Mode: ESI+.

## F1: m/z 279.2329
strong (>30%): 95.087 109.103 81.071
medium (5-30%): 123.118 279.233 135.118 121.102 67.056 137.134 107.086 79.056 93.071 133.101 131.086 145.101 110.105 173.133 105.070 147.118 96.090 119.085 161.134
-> Main product ions: 109.103 C8H13+, 95.087 C7H11+, 81.071 C6H9+. [M+H]+ of FA 18:3, C18H30O2; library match, given at the level the spectrum supports. Belongs to fatty acid. Observed at 8.1 min.

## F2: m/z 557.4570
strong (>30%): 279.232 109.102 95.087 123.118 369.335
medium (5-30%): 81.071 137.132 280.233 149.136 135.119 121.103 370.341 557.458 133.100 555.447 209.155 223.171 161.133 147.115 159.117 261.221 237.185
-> Assigned ions: 279.232 C18H31O2+, 123.118 C9H15+, 109.102 C8H13+, 95.087 C7H11+. Composition C36H61O4+; not identified further. Likely class: Fatty Acyls. Observed at 8.2 min.

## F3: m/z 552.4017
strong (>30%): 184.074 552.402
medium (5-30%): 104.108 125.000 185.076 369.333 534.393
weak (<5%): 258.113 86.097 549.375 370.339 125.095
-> Assigned ions: 534.393 C28H57NO6P+, 184.074 C5H15NO4P+, 125.000 C2H6O4P+, 104.108 C5H14NO+. LPC 20:0, C28H58NO7P, [M+H]+; lysophosphatidylcholine by its class-specific fragments. Observed at 8.3 min.

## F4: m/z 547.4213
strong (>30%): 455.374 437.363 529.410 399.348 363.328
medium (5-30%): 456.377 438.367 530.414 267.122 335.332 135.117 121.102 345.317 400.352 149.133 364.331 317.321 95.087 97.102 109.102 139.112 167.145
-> Fragment formulas: 529.410 C30H57O7+, 455.374 C27H51O5+, 437.363 C27H49O4+, 399.348 C24H47O4+. C30H59O8+; most likely C30H58O8 as [M+H]+. No structure assigned. Likely class: Glycerolipids. Observed at 8.4 min.
Ranked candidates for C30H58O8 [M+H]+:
bis(2,3-dihydroxypropyl) tetracosanedioate, O=C(CCCCCCCCCCCCCCCCCCCCCCC(=O)OCC(O)CO)OCC(O)CO, p=45%
not listed, p=55%

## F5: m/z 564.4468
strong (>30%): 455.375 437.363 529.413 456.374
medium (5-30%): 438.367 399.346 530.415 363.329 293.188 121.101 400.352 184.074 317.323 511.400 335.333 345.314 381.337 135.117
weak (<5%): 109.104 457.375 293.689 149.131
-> Fragments: 529.413 C30H57O7+, 511.400 C30H55O6+, 455.375 C27H51O5+, 437.363 C27H49O4+, 135.117 C10H15+. C30H62NO8+; most likely C30H58O8 as [M+NH4]+. No structure assigned. Likely class: Glycerolipids. Observed at 8.4 min.
Ranked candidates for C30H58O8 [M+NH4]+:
bis(2,3-dihydroxypropyl) tetracosanedioate, O=C(CCCCCCCCCCCCCCCCCCCCCCC(=O)OCC(O)CO)OCC(O)CO, p=29%
O=C(CCCCCCCCCCCCCCCCCCCCCCC(=O)OC(CO)CO)OC(CO)CO (in silico), p=4%
not listed, p=67%

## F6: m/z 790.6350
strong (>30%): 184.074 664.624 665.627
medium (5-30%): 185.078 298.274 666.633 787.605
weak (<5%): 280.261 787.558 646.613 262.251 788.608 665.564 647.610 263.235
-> Fragments are those of a phosphatidylcholine. Mass fits PC 36:0, C44H88NO8P, as [M+H]+. Observed at 9.4 min.

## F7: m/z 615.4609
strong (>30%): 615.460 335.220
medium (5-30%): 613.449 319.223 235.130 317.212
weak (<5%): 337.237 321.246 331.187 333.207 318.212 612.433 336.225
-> Assigned ions: 337.237 C18H34NaO4+, 335.220 C18H32NaO4+, 321.246 C20H33O3+. C36H64NaO6+; most likely C36H64O6 as [M+Na]+. No structure assigned. Likely class: Fatty Acyls. Observed at 9.6 min.

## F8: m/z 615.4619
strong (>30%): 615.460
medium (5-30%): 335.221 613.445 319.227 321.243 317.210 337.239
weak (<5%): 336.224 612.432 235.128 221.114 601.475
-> Assigned ions: 335.221 C18H32NaO4+, 319.227 C18H32NaO3+. C36H64NaO6+; most likely C36H64O6 as [M+Na]+. No structure assigned. Likely class: Fatty Acyls. Observed at 9.6 min.

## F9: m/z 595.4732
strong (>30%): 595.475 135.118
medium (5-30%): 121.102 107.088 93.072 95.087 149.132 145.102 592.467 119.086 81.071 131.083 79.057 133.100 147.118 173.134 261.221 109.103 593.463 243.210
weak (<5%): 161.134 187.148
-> Main product ions: 135.118 C10H15+, 121.102 C9H13+, 95.087 C7H11+. Composition C39H63O4+; not identified further. Observed at 9.8 min.

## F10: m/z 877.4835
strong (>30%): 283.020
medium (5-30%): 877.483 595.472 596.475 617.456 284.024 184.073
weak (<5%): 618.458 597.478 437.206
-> C45H75NaO13P+; most likely C45H75O13P as [M+Na]+. No structure assigned. Likely class: Glycerophospholipids. Observed at 9.8 min.

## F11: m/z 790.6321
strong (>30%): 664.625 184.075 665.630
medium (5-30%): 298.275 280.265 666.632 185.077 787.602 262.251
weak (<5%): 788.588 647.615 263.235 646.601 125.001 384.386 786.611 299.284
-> Main product ions: 664.625 C42H82NO4+, 184.075 C5H15NO4P+. Composition C44H89NO8P+; not identified further. Observed at 9.9 min.

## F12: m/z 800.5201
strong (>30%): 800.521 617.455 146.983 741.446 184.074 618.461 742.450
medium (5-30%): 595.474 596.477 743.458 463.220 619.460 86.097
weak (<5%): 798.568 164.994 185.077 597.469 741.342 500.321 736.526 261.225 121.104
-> Peaks explained: 742.450 C40H66NNaO8P+, 164.994 C2H7NaO5P+, 146.983 C2H5NaO4P+, 86.097 C5H12N+. C44H76NNaO8P+; most likely C44H76NO8P as [M+Na]+. No structure assigned. Likely class: Glycerophospholipids. Observed at 9.9 min.

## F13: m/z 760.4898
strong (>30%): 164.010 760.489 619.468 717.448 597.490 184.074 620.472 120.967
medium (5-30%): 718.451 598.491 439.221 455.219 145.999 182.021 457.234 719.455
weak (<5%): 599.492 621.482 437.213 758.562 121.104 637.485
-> Fragments: 717.448 C39H67NaO8P+, 164.010 C2H8NNaO4P+, 145.999 C2H6NNaO3P+. Composition C41H72NNaO8P+; not identified further. Likely class: Glycerophospholipids. Observed at 10.1 min.

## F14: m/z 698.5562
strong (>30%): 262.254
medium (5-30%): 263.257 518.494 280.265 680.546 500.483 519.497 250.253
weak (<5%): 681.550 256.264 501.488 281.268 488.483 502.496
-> Peaks explained: 518.494 C34H64NO2+, 280.265 C18H34NO+, 262.254 C18H32N+, 250.253 C17H32N+. C40H76NO8+; most likely C40H75NO8 as [M+H]+. No structure assigned. Likely class: Sphingolipids. Observed at 10.1 min.

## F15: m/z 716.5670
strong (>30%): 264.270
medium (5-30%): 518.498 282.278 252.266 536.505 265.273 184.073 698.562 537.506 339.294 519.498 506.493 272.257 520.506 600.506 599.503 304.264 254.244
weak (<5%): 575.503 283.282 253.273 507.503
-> C40H78NO9+; most likely C40H77NO9 as [M+H]+. No structure assigned. Likely class: Sphingolipids. Observed at 10.3 min.

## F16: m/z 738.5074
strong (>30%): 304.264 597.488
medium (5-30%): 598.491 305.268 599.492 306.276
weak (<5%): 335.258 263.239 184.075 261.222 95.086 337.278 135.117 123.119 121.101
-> Peaks explained: 335.258 C21H35O3+, 304.264 C20H34NO+, 263.239 C18H31O+. Level 3: PE 36:5 | C41H72NO8P | [M+H]+. Observed at 10.3 min.

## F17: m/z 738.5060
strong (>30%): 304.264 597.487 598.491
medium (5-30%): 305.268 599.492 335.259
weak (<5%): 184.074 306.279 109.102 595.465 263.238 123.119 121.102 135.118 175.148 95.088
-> Assigned ions: 335.259 C21H35O3+, 304.264 C20H34NO+. Fragments are those of a phosphatidylethanolamine. Mass fits PE 36:5, C41H72NO8P, as [M+H]+. Observed at 10.4 min.

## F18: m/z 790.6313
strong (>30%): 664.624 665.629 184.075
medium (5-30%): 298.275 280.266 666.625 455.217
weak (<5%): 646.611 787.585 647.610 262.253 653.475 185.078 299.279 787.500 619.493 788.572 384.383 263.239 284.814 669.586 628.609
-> Main product ions: 298.275 C18H36NO2+, 184.075 C5H15NO4P+. Composition C44H89NO8P+; not identified further. Observed at 10.4 min.

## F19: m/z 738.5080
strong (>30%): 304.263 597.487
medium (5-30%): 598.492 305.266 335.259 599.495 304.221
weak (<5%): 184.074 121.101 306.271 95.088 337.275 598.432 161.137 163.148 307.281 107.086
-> Assigned ions: 335.259 C21H35O3+, 121.101 C9H13+. PE 36:5, C41H72NO8P, [M+H]+; phosphatidylethanolamine by its class-specific fragments. Observed at 10.4 min.

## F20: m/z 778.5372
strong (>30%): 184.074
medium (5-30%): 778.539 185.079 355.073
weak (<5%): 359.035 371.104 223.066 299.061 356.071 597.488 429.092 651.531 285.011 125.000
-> phosphatidylcholine; PC 36:6; C44H76NO8P; [M+H]+. Observed at 10.5 min.

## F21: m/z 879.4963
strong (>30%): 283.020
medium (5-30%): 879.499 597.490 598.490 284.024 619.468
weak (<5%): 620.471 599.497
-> [M+Na]+ of PI 36:5, C45H77O13P. Observed at 10.5 min.

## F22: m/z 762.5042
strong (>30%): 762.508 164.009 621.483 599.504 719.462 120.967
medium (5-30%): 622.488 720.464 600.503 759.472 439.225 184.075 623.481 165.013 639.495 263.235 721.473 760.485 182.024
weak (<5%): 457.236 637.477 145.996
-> Fragment formulas: 720.464 C38H68NNaO8P+, 719.462 C39H69NaO8P+, 639.495 C39H69NaO3P+, 164.009 C2H8NNaO4P+. Composition C41H74NNaO8P+; not identified further. Likely class: Glycerophospholipids. Observed at 10.9 min.

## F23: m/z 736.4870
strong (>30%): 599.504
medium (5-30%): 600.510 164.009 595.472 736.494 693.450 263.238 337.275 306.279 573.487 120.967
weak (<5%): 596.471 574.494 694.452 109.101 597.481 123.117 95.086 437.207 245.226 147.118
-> Fragment formulas: 693.450 C37H67NaO8P+, 599.504 C37H68NaO4+, 164.009 C2H8NNaO4P+. C39H72NNaO8P+; most likely C39H72NO8P as [M+Na]+. No structure assigned. Likely class: Glycerophospholipids. Observed at 11.0 min.

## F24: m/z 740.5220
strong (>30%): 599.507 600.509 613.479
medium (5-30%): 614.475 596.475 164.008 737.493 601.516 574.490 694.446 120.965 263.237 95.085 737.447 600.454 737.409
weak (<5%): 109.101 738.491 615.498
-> Main product ions: 614.475 C38H65NO3P+, 613.479 C39H66O3P+, 599.507 C39H67O4+. Lipid: PE 36:4 (C41H74NO8P, [M+H]+). Sum composition; the individual chains are not resolved. Observed at 11.5 min.

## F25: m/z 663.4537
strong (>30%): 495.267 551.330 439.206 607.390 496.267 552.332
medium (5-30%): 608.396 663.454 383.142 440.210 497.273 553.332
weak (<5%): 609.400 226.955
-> Fragments: 551.330 C34H48O4P+, 495.267 C30H40O4P+, 439.206 C26H32O4P+, 383.142 C22H24O4P+. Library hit: Tris(2,4-di-tert-butylphenyl)phosphate; C42H63O4P; [M+H]+; CC(C)(C)c1ccc(OP(=O)(Oc2ccc(C(C)(C)C)cc2C(C)(C)C)Oc2ccc(C(C)(C)C)cc2C(C)(C)C)c(C(C)(C)C)c1. (Organic phosphoric acids and derivatives). Observed at 11.8 min.

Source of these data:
Source given for the study: food metagenome
MS platform: maXis
Method: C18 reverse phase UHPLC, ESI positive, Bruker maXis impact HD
Food category: food_source_plant
Extract: ethanol-water (19:1)
Setting: solid material, frozen
Material: Chia_seeds
Dataset: GFOP - Food - Beverage - Data set 1
